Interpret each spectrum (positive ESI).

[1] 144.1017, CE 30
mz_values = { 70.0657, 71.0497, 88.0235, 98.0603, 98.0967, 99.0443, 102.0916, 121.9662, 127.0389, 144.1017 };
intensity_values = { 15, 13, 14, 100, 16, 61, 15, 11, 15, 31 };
label = ["C4H8N+", "C4H7O+", "", "C5H8NO+", "C6H12N+", "C5H7O2+", "C5H12NO+", "", "", "C7H14NO2+ precursor"]
Interpretation: The ion is C7H14NO2+. Retention time: 8.5 min.

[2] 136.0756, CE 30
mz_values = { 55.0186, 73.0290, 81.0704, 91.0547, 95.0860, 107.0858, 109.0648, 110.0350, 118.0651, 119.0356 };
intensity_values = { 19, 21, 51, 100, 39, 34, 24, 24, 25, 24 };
label = ["C3H3O+", "", "C6H9+", "C7H7+", "", "", "C7H9O+", "", "C8H8N+", ""]
Interpretation: The ion is C8H10NO+. Retention time: 9.2 min.

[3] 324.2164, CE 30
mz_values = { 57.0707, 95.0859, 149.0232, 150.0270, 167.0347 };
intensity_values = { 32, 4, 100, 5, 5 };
label = ["C4H9+", "", "C8H5O3+", "", "C8H7O4+"]
Interpretation: Ion C18H30NO4+, likely [M+NH4]+ of C18H26O4; structure open. Retention time: 9.0 min.

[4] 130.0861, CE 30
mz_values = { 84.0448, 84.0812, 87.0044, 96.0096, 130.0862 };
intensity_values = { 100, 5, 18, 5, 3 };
label = ["C4H6NO+", "C5H10N+", "", "", "C6H12NO2+ precursor"]
Interpretation: The ion is C6H12NO2+. Retention time: 8.9 min.

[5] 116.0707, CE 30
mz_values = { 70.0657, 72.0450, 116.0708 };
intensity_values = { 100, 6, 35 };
label = ["C4H8N+", "C3H6NO+", "C5H10NO2+ precursor"]
Interpretation: The ion is C5H10NO2+. Retention time: 8.4 min.

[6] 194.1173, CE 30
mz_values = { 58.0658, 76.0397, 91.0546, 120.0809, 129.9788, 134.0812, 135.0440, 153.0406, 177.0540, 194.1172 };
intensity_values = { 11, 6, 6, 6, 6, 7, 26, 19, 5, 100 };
label = ["C3H8N+", "C2H6NO2+", "C7H7+", "C8H10N+", "", "", "C8H7O2+", "", "", "C11H16NO2+ precursor"]
Interpretation: The ion is C11H16NO2+. Retention time: 8.8 min.

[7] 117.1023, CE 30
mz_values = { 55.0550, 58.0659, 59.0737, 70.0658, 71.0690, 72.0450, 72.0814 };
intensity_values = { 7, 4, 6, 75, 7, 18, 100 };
label = ["C4H7+", "C3H8N+", "", "C4H8N+", "", "C3H6NO+", "C4H10N+"]
Interpretation: The ion is C5H13N2O+. Retention time: 9.2 min.

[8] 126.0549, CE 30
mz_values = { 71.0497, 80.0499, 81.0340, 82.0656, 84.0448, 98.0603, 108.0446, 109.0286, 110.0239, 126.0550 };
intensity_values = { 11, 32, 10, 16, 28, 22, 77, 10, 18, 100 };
label = ["C4H7O+", "C5H6N+", "C5H5O+", "C5H8N+", "C4H6NO+", "C5H8NO+", "C6H6NO+", "C6H5O2+", "C5H4NO2+", "C6H8NO2+ precursor"]
Interpretation: Ion C6H8NO2+, likely [M+H]+ of C6H7NO2; structure open. Retention time: 8.5 min.
Structure candidates for C6H7NO2 [M+H]+, most likely first: 4-Aminocatechol, Nc1ccc(O)c(O)c1 (0.13); 3-aminobenzene-1,2-diol, Nc1cccc(O)c1O (0.03); 4-aminobenzene-1,3-diol, Nc1ccc(O)cc1O (0.03); none of these (0.81)

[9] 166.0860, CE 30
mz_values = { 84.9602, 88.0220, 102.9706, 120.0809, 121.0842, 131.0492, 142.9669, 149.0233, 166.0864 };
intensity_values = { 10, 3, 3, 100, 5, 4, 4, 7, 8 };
label = ["", "", "", "C8H10N+", "", "", "", "", "C9H12NO2+ precursor"]
Interpretation: The ion is C9H12NO2+. Possibly formed in the source. Retention time: 9.0 min.

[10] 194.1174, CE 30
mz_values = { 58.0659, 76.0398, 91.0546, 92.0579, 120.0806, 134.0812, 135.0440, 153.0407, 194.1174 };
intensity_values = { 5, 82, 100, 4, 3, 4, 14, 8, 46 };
label = ["C3H8N+", "C2H6NO2+", "C7H7+", "", "", "", "C8H7O2+", "", "C11H16NO2+ precursor"]
Interpretation: The ion is C11H16NO2+. Retention time: 8.4 min.

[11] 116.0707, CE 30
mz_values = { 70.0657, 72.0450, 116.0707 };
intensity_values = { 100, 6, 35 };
label = ["C4H8N+", "C3H6NO+", "C5H10NO2+ precursor"]
Interpretation: The ion is C5H10NO2+. Retention time: 8.8 min.

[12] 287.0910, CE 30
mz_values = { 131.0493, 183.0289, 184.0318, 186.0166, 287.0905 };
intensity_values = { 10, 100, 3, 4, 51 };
label = ["C9H7O+", "C8H7O5+", "", "", "C16H15O5+ precursor"]
Interpretation: Ion C16H15O5+, likely [M+H]+ of C16H14O5; structure open. Retention time: 9.1 min.

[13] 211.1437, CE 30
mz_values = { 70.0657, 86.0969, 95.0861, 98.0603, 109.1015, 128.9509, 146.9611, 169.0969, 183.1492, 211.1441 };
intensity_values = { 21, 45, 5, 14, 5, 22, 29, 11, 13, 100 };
label = ["C4H8N+", "C5H12N+", "C7H11+", "C5H8NO+", "C8H13+", "", "", "C8H13N2O2+", "C10H19N2O+", "C11H19N2O2+ precursor"]
Interpretation: Ion C11H19N2O2+, likely [M+H]+ of C11H18N2O2; structure open. Retention time: 8.3 min.
Structure candidates for C11H18N2O2 [M+H]+, most likely first: Cyclo(proline-leucine), CC(C)CC1NC(=O)C2CCCN2C1=O (0.11); none of these (0.89)

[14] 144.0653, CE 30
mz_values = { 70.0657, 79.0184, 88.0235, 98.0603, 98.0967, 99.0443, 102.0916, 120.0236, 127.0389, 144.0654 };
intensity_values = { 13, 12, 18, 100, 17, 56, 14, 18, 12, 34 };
label = ["C4H8N+", "C5H3O+", "", "C5H8NO+", "", "C5H7O2+", "", "", "C6H7O3+", "C6H10NO3+ precursor"]
Interpretation: The ion is C6H10NO3+. Retention time: 8.6 min.

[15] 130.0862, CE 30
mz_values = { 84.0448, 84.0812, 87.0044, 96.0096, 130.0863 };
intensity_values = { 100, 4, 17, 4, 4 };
label = ["C4H6NO+", "C5H10N+", "", "", "C6H12NO2+ precursor"]
Interpretation: The ion is C6H12NO2+. Retention time: 8.5 min.

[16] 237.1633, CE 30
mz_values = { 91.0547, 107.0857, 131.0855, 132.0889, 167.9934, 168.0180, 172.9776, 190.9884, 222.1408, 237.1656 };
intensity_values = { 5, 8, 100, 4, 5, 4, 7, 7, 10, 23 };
label = ["C7H7+", "C8H11+", "C10H11+", "", "", "", "", "", "", "C18H21+ precursor"]
Interpretation: The ion is C18H21+. Retention time: 8.9 min.
Structure candidates, most likely first: 1,1-bis(3,5-dimethylphenyl)ethanol, Cc1cc(C)cc(C(C)(O)c2cc(C)cc(C)c2)c1 as [M+H-H2O]+ (0.08); 4-[1-(3,4-dimethylphenyl)ethenyl]-1,2-dimethylbenzene, C=C(c1ccc(C)c(C)c1)c1ccc(C)c(C)c1 as [M+H]+ (0.05); 1-[1-(3,5-dimethylphenyl)ethenyl]-3,5-dimethylbenzene, C=C(c1cc(C)cc(C)c1)c1cc(C)cc(C)c1 as [M+H]+ (0.04); 1,1-bis(2,5-dimethylphenyl)ethanol, Cc1ccc(C)c(C(C)(O)c2cc(C)ccc2C)c1 as [M+H-H2O]+ (0.03); none of these (0.80)

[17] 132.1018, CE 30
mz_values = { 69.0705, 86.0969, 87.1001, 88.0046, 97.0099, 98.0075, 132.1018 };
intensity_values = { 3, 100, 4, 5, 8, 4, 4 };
label = ["", "C5H12N+", "", "", "", "", "C6H14NO2+ precursor"]
Interpretation: Ion C6H14NO2+, likely [M+H]+ of C6H13NO2; structure open. Retention time: 9.1 min.
Structure candidates for C6H13NO2 [M+H]+, most likely first: Leucine, CC(C)CC(N)C(=O)O (0.13); Isoleucine, CCC(C)C(N)C(=O)O (0.06); Norleucine, CCCCC(N)C(=O)O (0.04); none of these (0.77)

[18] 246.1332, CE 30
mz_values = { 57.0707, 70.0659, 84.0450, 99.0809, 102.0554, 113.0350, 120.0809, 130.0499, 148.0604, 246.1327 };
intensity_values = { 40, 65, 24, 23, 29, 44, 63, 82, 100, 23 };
label = ["C4H9+", "C4H8N+", "C4H6NO+", "C6H11O+", "C4H8NO2+", "", "C8H10N+", "C5H8NO3+", "C5H10NO4+", "C11H20NO5+ precursor"]
Interpretation: Ion C11H20NO5+, likely [M+H]+ of C11H19NO5; structure open. Retention time: 9.1 min.
Structure candidates for C11H19NO5 [M+H]+, most likely first: Glu-C6:0, CCCCCC(=O)NC(CCC(=O)O)C(=O)O (0.26); 2-(3-methylpentanoylamino)pentanedioic acid, CCC(C)CC(=O)NC(CCC(=O)O)C(=O)O (0.09); 2-(3,3-dimethylbutanoylamino)pentanedioic acid, CC(C)(C)CC(=O)NC(CCC(=O)O)C(=O)O (in silico) (0.05); none of these (0.60)

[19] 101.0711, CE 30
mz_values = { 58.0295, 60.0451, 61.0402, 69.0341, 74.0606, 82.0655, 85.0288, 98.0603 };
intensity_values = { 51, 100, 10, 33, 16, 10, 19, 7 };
label = ["C2H4NO+", "C2H6NO+", "", "", "C3H8NO+", "", "", ""]
Interpretation: The ion is C4H9N2O+. Retention time: 9.0 min.

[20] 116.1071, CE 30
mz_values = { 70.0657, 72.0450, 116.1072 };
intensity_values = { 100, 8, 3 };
label = ["C4H8N+", "C3H6NO+", "C6H14NO+ precursor"]
Interpretation: The ion is C6H14NO+. Retention time: 8.4 min.

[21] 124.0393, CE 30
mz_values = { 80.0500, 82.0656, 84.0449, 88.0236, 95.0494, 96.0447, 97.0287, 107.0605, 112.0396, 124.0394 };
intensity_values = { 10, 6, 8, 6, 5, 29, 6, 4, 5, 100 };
label = ["C5H6N+", "", "", "", "", "C5H6NO+", "C5H5O2+", "", "", "C6H6NO2+ precursor"]
Interpretation: The ion is C6H6NO2+. Retention time: 8.4 min.
Structure candidates for C6H5NO2 [M+H]+, most likely first: nicotinic acid, O=C(O)c1cccnc1 (0.30); none of these (0.70)

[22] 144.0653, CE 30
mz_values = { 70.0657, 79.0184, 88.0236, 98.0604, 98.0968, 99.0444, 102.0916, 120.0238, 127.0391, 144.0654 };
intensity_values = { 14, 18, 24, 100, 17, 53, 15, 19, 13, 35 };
label = ["C4H8N+", "C5H3O+", "", "C5H8NO+", "", "C5H7O2+", "", "", "C6H7O3+", "C6H10NO3+ precursor"]
Interpretation: The ion is C6H10NO3+. Retention time: 9.0 min.

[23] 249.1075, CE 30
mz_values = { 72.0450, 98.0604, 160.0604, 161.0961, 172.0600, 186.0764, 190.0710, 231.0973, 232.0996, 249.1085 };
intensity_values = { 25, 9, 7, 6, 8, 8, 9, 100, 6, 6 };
label = ["C3H6NO+", "C5H8NO+", "C6H10NO4+", "", "C7H10NO4+", "C8H12NO4+", "C7H12NO5+", "C9H15N2O5+", "", "C9H17N2O6+ precursor"]
Interpretation: Ion C9H17N2O6+, likely [M+H]+ of C9H16N2O6; structure open. Retention time: 8.7 min.

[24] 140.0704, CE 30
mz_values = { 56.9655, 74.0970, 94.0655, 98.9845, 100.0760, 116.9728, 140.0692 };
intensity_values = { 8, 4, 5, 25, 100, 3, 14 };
label = ["", "", "C6H8N+", "", "", "", "C7H10NO2+ precursor"]
Interpretation: The ion is C7H10NO2+. Retention time: 9.0 min.

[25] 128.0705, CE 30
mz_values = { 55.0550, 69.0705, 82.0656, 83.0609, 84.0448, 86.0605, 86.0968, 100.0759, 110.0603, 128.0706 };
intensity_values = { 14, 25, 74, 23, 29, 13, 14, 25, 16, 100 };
label = ["C4H7+", "C5H9+", "C5H8N+", "", "C4H6NO+", "C4H8NO+", "", "C5H10NO+", "C6H8NO+", "C6H10NO2+ precursor"]
Interpretation: The ion is C6H10NO2+. Retention time: 8.6 min.

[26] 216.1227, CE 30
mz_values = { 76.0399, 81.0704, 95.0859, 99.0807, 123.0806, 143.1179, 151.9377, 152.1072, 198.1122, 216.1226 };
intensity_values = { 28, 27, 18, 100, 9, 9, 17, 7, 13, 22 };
label = ["C2H6NO2+", "C6H9+", "C7H11+", "C6H11O+", "C8H11O+", "", "", "C9H14NO+", "C10H16NO3+", "C10H18NO4+ precursor"]
Interpretation: The ion is C10H18NO4+. Class: Carboxylic acids and derivatives. Retention time: 8.5 min.

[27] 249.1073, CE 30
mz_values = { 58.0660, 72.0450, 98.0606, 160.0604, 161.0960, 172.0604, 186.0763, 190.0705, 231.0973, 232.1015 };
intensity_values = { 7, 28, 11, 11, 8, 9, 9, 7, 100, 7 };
label = ["C3H8N+", "C3H6NO+", "C5H8NO+", "C6H10NO4+", "", "C7H10NO4+", "C8H12NO4+", "C7H12NO5+", "C9H15N2O5+", ""]
Interpretation: Ion C9H17N2O6+, likely [M+H]+ of C9H16N2O6; structure open. Retention time: 9.2 min.

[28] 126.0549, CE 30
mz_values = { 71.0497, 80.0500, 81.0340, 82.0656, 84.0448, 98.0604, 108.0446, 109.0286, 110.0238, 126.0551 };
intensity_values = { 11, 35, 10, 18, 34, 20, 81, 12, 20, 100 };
label = ["C4H7O+", "C5H6N+", "C5H5O+", "C5H8N+", "C4H6NO+", "C5H8NO+", "C6H6NO+", "C6H5O2+", "C5H4NO2+", "C6H8NO2+ precursor"]
Interpretation: Ion C6H8NO2+, likely [M+H]+ of C6H7NO2; structure open. Retention time: 8.9 min.

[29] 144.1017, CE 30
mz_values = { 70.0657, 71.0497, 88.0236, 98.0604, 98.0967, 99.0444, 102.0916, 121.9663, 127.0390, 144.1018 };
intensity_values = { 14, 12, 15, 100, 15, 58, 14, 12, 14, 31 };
label = ["C4H8N+", "C4H7O+", "", "C5H8NO+", "C6H12N+", "C5H7O2+", "C5H12NO+", "", "", "C7H14NO2+ precursor"]
Interpretation: The ion is C7H14NO2+. Retention time: 8.9 min.

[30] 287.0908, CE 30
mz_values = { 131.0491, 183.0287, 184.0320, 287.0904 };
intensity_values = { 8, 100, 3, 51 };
label = ["C9H7O+", "C8H7O5+", "", "C16H15O5+ precursor"]
Interpretation: Ion C16H15O5+, likely [M+H]+ of C16H14O5; structure open. Retention time: 8.8 min.

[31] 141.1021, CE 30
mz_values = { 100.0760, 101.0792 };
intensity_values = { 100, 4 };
label = ["C5H10NO+", ""]
Interpretation: The ion is C7H13N2O+. Retention time: 9.2 min.

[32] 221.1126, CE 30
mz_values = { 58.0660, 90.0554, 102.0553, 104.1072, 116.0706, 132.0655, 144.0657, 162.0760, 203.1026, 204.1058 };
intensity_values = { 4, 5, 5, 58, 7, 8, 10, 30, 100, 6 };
label = ["C3H8N+", "C3H8NO2+", "C4H8NO2+", "C5H14NO+", "C5H10NO2+", "C5H10NO3+", "C6H10NO3+", "C6H12NO4+", "C8H15N2O4+", ""]
Interpretation: Ion C8H17N2O5+, likely [M+H]+ of C8H16N2O5; structure open. Retention time: 8.6 min.
Structure candidates for C8H16N2O5 [M+H]+, most likely first: 5-amino-2-(2,3-dihydroxypropylamino)-5-oxopentanoic acid, NC(=O)CCC(NCC(O)CO)C(=O)O (0.08); CC(NC(CCC(N)=O)C(=O)O)C(O)O (0.06); none of these (0.86)

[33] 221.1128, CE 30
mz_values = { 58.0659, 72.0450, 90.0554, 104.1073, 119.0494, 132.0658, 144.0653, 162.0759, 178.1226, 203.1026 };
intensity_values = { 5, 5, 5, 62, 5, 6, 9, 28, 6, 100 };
label = ["C3H8N+", "C3H6NO+", "C3H8NO2+", "C5H14NO+", "", "C5H10NO3+", "C6H10NO3+", "C6H12NO4+", "", "C8H15N2O4+"]
Interpretation: Ion C8H17N2O5+, likely [M+H]+ of C8H16N2O5; structure open. Retention time: 9.0 min.
Structure candidates for C8H16N2O5 [M+H]+, most likely first: 5-amino-2-(2,3-dihydroxypropylamino)-5-oxopentanoic acid, NC(=O)CCC(NCC(O)CO)C(=O)O (0.08); CC(NC(CCC(N)=O)C(=O)O)C(O)O (0.06); none of these (0.86)

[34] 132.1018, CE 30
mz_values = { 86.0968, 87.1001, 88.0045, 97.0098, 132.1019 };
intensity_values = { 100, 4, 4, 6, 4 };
label = ["C5H12N+", "", "", "", "C6H14NO2+ precursor"]
Interpretation: Ion C6H14NO2+, likely [M+H]+ of C6H13NO2; structure open. Retention time: 8.7 min.
Structure candidates for C6H13NO2 [M+H]+, most likely first: Leucine, CC(C)CC(N)C(=O)O (0.13); Isoleucine, CCC(C)C(N)C(=O)O (0.06); Norleucine, CCCCC(N)C(=O)O (0.04); none of these (0.77)

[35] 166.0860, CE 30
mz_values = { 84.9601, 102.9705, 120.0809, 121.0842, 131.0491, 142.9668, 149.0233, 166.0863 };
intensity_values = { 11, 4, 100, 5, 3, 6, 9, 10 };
label = ["", "", "C8H10N+", "", "", "", "", "C9H12NO2+ precursor"]
Interpretation: The ion is C9H12NO2+. Retention time: 8.6 min.

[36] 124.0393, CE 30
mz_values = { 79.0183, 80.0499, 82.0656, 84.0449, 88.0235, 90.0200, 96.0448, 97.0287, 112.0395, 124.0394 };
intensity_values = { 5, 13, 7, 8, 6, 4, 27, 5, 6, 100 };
label = ["C5H3O+", "C5H6N+", "", "", "", "", "C5H6NO+", "C5H5O2+", "", "C6H6NO2+ precursor"]
Interpretation: The ion is C6H6NO2+. Retention time: 8.9 min.
Structure candidates for C6H5NO2 [M+H]+, most likely first: nicotinic acid, O=C(O)c1cccnc1 (0.30); none of these (0.70)

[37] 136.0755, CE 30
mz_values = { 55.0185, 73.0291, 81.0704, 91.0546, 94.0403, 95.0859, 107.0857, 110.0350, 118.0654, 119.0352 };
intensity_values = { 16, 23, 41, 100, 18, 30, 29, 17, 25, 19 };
label = ["C3H3O+", "", "C6H9+", "C7H7+", "", "", "", "", "C8H8N+", ""]
Interpretation: The ion is C8H10NO+. Retention time: 8.8 min.

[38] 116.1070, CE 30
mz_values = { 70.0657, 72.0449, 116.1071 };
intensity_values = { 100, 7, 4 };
label = ["C4H8N+", "C3H6NO+", "C6H14NO+ precursor"]
Interpretation: The ion is C6H14NO+. Retention time: 8.9 min.

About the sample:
Organism: Mus musculus
MS platform: Thermo Q Exactive Orbitrap
Method: positive mode
Time: day 21 after surgery
Strain: C57BL/6
Material: kidney
Treatment: unilateral ischemia-reperfusion (UIR)
Run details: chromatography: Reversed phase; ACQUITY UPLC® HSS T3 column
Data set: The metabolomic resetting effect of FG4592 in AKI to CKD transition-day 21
